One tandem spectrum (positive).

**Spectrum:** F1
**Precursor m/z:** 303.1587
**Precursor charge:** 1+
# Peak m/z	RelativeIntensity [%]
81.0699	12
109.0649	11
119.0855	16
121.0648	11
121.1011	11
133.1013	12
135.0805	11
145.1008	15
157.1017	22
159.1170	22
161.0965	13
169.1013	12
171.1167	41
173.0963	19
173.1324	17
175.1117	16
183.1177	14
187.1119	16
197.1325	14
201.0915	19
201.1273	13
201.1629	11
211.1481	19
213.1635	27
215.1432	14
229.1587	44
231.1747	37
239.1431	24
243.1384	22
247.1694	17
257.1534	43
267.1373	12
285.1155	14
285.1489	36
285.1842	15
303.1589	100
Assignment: The ion is C18H23O4+. Estimated probability 1.00. Retention time: 6.3 min.

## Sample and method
Source given for the study: environmental samples
Acquired on: Q Exactive
Preparation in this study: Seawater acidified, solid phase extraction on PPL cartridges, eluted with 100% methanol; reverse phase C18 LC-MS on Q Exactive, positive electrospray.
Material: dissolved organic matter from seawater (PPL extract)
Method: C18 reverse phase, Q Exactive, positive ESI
Extract: solid phase extraction (PPL), methanol
Title: Lab ETNP 2017 and 2018
